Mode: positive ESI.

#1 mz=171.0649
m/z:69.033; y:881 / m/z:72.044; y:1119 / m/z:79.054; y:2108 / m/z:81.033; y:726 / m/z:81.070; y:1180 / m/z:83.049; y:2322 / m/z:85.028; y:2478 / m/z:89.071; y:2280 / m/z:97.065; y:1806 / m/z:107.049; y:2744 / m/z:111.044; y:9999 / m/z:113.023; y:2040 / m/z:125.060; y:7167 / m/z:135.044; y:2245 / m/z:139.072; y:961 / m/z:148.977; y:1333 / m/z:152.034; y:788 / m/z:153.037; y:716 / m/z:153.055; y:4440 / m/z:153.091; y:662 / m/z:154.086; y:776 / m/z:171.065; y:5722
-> Fragment formulas: 153.055 C8H9O3+, 125.060 C7H9O2+, 111.044 C6H7O2+. C8H11O4+; most likely C8H10O4 as [M+H]+. No structure assigned. Retention 1.1 min.

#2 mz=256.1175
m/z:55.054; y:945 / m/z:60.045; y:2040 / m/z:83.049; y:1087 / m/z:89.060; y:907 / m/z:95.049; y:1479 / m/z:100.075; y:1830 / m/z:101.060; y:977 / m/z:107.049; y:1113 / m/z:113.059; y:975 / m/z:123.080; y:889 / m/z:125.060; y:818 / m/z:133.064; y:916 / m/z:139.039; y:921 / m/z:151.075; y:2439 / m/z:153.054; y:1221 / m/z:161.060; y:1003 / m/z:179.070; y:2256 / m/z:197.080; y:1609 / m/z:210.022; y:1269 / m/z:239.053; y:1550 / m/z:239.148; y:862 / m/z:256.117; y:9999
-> Fragment formulas: 179.070 C10H11O3+, 151.075 C9H11O2+. The ion is C12H18NO5+. Retention 0.9 min.

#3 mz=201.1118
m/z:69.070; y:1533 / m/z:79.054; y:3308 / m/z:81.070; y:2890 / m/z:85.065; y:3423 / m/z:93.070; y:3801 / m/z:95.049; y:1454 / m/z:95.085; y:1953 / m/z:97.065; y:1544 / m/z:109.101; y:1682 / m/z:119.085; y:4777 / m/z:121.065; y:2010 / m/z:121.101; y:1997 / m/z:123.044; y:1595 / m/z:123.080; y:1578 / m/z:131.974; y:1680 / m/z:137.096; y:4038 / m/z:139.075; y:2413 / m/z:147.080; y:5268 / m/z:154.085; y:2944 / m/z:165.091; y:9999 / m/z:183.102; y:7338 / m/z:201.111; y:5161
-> The ion is C10H17O4+. Retention 0.9 min.

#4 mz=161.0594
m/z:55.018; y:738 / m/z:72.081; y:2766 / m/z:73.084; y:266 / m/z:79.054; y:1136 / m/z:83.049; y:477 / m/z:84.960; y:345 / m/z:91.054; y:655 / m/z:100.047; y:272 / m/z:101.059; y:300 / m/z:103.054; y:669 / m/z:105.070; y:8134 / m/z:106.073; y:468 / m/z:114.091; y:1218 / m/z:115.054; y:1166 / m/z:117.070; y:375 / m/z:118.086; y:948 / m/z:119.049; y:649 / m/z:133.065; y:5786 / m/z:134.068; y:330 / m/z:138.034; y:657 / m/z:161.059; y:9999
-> Assigned ions: 133.065 C9H9O+, 115.054 C9H7+, 105.070 C8H9+, 79.054 C6H7+. The ion is C10H9O2+. Possibly formed in the source. Retention 0.9 min.

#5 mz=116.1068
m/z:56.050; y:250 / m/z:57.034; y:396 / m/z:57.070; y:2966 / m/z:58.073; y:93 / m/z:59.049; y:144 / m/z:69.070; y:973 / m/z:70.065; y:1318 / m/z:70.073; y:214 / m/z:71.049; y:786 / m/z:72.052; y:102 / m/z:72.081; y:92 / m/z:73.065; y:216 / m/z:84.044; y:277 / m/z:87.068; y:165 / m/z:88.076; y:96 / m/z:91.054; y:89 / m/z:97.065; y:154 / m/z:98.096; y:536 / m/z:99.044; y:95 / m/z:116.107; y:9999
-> The ion is C6H14NO+. Retention 0.9 min.

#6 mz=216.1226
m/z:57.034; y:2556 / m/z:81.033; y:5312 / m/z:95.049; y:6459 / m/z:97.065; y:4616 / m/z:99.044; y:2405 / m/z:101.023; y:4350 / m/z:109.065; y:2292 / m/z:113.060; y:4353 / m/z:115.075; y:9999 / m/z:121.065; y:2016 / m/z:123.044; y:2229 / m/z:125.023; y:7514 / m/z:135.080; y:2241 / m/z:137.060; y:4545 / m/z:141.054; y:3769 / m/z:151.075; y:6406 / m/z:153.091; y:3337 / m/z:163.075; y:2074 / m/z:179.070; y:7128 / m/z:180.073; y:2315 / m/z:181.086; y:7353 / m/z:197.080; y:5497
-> Main product ions: 181.086 C10H13O3+, 151.075 C9H11O2+, 115.075 C6H11O2+, 97.065 C6H9O+, 95.049 C6H7O+, 81.033 C5H5O+. C10H18NO4+; most likely C10H14O4 as [M+NH4]+. No structure assigned. Retention 1.0 min.

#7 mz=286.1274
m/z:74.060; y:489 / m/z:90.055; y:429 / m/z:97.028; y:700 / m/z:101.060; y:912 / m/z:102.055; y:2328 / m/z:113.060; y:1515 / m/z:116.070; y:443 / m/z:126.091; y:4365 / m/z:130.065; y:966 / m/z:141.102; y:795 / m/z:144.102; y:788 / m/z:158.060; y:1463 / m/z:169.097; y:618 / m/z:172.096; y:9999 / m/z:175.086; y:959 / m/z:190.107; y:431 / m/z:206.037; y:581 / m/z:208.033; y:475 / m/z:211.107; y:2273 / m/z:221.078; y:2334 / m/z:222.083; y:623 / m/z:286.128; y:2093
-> Fragment formulas: 172.096 C8H14NO3+, 158.060 C10H8NO+, 130.065 C9H8N+, 126.091 C7H12NO+, 113.060 C6H9O2+, 102.055 C4H8NO2+. C13H20NO6+; most likely C13H19NO6 as [M+H]+. No structure assigned. Class: Carboxylic acids and derivatives. Retention 0.9 min.

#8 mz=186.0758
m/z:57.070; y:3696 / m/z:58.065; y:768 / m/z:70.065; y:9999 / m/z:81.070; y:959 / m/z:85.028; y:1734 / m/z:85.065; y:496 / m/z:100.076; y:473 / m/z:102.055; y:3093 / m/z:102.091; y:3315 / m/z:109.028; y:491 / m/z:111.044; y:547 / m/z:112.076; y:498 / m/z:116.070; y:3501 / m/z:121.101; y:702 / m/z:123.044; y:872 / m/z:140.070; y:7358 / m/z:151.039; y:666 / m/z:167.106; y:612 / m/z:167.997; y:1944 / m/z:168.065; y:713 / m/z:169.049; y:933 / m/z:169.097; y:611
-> The ion is C8H12NO4+. Retention 0.7 min.

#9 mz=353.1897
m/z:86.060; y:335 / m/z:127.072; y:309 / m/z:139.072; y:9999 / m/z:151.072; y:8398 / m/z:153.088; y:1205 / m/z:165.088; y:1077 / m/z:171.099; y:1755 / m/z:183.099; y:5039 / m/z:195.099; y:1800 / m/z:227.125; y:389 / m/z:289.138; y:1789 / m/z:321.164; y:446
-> Unassigned. Retention 0.7 min.

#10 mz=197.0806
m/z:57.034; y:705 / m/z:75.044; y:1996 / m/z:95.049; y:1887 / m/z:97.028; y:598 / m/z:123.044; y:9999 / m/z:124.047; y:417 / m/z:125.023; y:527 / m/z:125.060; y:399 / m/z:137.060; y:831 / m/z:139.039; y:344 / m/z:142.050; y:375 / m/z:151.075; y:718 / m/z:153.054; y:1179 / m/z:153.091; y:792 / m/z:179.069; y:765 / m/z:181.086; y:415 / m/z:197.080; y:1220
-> The ion is C10H13O4+. Retention 0.7 min.

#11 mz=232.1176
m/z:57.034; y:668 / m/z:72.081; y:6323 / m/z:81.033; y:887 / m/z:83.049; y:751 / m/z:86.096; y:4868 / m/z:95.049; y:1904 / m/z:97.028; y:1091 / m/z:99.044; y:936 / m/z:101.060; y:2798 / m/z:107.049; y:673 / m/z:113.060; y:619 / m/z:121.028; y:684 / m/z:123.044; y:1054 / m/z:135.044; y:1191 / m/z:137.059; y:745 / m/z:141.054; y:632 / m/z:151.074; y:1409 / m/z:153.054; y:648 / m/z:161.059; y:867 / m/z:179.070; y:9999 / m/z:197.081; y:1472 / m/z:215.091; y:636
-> Fragments: 197.081 C10H13O4+, 179.070 C10H11O3+, 135.044 C8H7O2+, 101.060 C5H9O2+, 97.028 C5H5O2+, 95.049 C6H7O+. The ion is C10H18NO5+. Retention 0.9 min.

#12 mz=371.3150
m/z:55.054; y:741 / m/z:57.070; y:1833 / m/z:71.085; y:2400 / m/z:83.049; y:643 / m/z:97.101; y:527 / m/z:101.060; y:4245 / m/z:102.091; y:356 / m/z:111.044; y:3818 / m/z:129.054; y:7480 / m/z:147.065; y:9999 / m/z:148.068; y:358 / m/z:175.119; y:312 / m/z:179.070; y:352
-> Fragment formulas: 147.065 C6H11O4+, 129.054 C6H9O3+, 111.044 C6H7O2+, 101.060 C5H9O2+. C22H42O4, [M+H]+: Di(2-ethylhexyl) adipate or an isomer (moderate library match). CCCCC(CC)COC(=O)CCCCC(=O)OCC(CC)CCCC. Retention 0.7 min.

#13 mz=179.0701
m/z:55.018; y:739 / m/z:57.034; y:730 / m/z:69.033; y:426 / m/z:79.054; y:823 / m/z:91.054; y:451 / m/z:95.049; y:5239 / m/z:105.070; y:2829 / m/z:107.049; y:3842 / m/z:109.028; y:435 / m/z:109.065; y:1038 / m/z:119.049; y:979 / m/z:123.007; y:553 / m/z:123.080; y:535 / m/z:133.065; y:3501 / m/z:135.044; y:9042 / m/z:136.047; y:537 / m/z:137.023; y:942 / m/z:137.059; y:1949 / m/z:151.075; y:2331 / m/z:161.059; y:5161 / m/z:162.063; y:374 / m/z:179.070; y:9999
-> The ion is C10H11O3+. May be an in-source fragment of scan 11. Retention 0.9 min.

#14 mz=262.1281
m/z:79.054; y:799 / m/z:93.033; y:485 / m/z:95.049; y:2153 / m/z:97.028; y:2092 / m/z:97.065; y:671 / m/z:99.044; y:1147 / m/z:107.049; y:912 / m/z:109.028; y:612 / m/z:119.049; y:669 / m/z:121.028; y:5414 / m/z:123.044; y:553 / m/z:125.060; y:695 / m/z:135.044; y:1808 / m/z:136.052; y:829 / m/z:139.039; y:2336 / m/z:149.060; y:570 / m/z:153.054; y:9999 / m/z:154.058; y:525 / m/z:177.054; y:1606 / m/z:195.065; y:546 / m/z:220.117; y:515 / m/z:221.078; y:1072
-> C11H20NO6+; most likely C11H16O6 as [M+NH4]+. No structure assigned. Retention 1.1 min.

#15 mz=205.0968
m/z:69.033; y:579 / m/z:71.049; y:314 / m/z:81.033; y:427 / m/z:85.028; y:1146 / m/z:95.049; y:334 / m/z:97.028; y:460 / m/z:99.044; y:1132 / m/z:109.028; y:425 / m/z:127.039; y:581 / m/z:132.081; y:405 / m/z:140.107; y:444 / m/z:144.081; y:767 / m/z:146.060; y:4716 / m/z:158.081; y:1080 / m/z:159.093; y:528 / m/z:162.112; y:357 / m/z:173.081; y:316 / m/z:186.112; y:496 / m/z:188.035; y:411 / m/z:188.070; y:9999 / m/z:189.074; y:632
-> The precursor loses H3N (ammonia) to 188.070. Level 3: C11H12N2O2 | [M+H]+ | Tryptophan or isomer | NC(Cc1c[nH]c2ccccc12)C(=O)O Ambiguous: O=C(O)CNCc1c[nH]c2ccccc12 fits too. Retention 0.7 min.

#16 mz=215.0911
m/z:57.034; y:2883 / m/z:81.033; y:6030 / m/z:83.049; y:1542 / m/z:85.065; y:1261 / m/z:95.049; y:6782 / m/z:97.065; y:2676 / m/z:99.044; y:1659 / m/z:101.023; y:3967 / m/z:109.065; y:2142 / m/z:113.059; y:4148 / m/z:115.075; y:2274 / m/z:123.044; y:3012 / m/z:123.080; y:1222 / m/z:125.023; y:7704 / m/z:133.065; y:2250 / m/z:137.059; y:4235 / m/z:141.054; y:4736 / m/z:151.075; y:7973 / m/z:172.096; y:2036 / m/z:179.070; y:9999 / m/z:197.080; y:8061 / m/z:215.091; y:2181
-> Fragment formulas: 197.080 C10H13O4+, 179.070 C10H11O3+, 151.075 C9H11O2+. C10H15O5+; most likely C10H14O5 as [M+H]+. No structure assigned. Retention 1.0 min.

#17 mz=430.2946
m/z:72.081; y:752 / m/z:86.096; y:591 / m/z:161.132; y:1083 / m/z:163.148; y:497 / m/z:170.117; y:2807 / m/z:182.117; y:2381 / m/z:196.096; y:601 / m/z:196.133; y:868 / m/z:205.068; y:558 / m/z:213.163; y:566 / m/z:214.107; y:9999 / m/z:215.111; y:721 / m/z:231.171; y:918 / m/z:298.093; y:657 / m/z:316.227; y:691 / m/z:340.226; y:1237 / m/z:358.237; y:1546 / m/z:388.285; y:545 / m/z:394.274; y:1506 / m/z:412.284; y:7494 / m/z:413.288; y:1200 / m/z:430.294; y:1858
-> C26H39NO4, [M+H]+, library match (level 2). SMILES CCC(C)c1c(O)c(C(=O)C2C3C(C)CC(C)CC3C=CC2C2(C)OC2C)c(O)n1C. Retention 0.8 min.

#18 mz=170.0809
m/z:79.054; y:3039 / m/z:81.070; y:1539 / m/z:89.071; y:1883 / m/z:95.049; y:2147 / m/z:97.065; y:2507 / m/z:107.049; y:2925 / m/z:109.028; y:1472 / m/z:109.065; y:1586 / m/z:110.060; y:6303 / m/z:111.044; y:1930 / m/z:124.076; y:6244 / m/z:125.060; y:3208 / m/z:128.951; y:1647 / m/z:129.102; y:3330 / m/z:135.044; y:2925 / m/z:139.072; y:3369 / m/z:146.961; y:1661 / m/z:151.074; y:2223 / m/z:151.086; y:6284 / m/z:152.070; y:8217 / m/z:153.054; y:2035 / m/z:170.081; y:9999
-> Assigned ions: 152.070 C8H10NO2+, 124.076 C7H10NO+, 110.060 C6H8NO+. The ion is C8H12NO3+. Retention 0.7 min.

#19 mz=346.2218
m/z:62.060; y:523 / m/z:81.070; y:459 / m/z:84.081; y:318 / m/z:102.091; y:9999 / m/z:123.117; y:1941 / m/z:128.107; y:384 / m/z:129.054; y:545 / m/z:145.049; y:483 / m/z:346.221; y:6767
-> Fragment formulas: 145.049 C6H9O4+, 129.054 C6H9O3+, 123.117 C9H15+, 102.091 C5H12NO+, 81.070 C6H9+, 62.060 C2H8NO+. C17H32NO6+; most likely C17H31NO6 as [M+H]+. No structure assigned. Retention 1.0 min.
Candidates for C17H31NO6 [M+H]+, with the chance of each: CC1(C)CC(OC(=O)CCC(=O)OCCO)CC(C)(C)N1CCO (in silico): 16%; CC1(C)CC(OCCOC(=O)CCC(=O)O)CC(C)(C)N1CCO (in silico): 5%; not listed: 79%

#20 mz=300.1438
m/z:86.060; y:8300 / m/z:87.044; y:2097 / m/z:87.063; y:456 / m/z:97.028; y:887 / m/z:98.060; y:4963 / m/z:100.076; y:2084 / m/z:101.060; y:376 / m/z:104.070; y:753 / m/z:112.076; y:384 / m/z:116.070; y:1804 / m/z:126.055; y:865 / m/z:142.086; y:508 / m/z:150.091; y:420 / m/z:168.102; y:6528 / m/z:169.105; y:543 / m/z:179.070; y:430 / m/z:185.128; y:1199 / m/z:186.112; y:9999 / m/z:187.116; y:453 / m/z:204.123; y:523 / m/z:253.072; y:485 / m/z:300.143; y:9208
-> Assigned ions: 186.112 C9H16NO3+, 168.102 C9H14NO2+, 100.076 C5H10NO+, 98.060 C5H8NO+, 87.044 C4H7O2+, 86.060 C4H8NO+. The ion is C14H22NO6+. Retention 0.7 min.

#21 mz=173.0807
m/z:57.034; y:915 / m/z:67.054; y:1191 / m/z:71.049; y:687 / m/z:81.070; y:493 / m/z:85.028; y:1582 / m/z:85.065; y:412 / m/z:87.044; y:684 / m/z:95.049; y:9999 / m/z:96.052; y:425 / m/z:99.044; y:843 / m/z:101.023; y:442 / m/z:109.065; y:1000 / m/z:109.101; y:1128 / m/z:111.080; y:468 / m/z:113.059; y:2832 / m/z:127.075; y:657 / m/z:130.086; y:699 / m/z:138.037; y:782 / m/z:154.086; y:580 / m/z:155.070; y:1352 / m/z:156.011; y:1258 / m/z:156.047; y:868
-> Fragment formulas: 155.070 C8H11O3+, 113.059 C6H9O2+, 95.049 C6H7O+, 85.028 C4H5O2+. The ion is C8H13O4+. Retention 0.8 min.

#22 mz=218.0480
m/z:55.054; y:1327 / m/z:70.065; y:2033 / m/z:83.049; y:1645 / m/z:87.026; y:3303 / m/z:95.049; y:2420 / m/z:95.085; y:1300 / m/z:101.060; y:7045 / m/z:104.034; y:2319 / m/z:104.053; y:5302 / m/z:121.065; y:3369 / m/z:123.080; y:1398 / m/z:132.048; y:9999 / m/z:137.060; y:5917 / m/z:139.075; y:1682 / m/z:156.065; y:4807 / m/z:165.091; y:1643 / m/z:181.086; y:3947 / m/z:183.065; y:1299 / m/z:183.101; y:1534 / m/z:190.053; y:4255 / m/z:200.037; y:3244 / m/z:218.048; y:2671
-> Fragment formulas: 132.048 C5H10NOS+, 101.060 C5H9O2+. C8H12NO4S+; most likely C8H11NO4S as [M+H]+. No structure assigned. Retention 0.9 min.

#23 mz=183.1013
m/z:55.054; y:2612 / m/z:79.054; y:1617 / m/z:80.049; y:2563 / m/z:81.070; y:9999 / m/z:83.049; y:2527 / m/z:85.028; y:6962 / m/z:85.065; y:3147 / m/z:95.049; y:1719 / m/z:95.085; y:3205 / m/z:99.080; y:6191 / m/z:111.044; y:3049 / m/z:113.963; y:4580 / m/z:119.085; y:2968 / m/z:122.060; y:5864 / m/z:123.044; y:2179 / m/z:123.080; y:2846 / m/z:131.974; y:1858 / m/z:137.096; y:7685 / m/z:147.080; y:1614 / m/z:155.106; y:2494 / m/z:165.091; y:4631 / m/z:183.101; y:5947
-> Peaks explained: 137.096 C9H13O+, 99.080 C6H11O+, 85.028 C4H5O2+, 81.070 C6H9+. The ion is C10H15O3+. Retention 1.1 min.

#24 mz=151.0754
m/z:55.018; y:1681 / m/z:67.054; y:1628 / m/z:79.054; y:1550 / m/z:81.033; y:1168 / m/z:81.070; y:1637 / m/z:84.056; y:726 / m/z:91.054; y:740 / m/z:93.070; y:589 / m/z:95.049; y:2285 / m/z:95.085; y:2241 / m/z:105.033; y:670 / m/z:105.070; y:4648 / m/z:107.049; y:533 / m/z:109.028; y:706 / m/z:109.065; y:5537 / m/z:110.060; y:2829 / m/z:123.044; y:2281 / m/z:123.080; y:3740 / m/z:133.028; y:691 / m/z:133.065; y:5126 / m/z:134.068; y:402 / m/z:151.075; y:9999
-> Fragments: 133.065 C9H9O+, 123.080 C8H11O+, 123.044 C7H7O2+, 109.065 C7H9O+, 105.070 C8H9+, 95.049 C6H7O+. The ion is C9H11O2+. Retention 1.0 min.

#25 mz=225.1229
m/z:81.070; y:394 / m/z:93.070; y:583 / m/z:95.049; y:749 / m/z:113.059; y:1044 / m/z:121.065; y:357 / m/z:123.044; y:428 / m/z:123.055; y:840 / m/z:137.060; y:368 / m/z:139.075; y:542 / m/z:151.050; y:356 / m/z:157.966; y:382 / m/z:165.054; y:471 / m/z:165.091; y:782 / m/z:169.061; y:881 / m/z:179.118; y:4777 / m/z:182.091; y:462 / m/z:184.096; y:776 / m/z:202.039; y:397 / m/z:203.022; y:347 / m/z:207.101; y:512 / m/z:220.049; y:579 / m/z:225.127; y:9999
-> Unassigned. Retention 0.7 min.

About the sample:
Organism: Alternaria
Instrument: Q Exactive
Run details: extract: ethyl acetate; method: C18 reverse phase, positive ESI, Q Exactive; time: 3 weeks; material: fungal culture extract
Study: Chemical and Genetic Fungal Diversity
Tags: LCMS, ALTERNARIA
Accession: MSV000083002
